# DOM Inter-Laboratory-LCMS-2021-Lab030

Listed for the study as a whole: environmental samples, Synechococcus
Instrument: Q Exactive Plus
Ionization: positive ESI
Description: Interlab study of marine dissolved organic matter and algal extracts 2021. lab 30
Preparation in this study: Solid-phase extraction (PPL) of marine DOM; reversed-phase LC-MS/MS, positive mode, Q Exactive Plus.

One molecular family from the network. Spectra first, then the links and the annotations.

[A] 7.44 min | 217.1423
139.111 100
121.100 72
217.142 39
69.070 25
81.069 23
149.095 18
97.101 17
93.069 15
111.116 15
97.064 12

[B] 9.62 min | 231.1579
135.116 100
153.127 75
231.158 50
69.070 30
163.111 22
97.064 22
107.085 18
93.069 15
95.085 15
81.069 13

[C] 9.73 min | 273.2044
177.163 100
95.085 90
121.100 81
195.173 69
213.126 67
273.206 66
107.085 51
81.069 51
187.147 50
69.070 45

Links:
A to B: +14.016, +CH2
A to C: +56.062, +C4H8

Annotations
A: Putatively 10-Methoxy-10-oxodecanoic acid (C11H20O4, [M+H]+): C(CCCCCC(=O)OC)CCC(=O)O In shorthand, FA 10:1;O2 methyl ester. Class: Organic acids and derivatives > Hydroxy acids and derivatives.
B: The ion is C12H23O4+.
C: C15H29O4+; most likely C15H28O4 as [M+H]+. No structure assigned. Estimated probability 0.82.
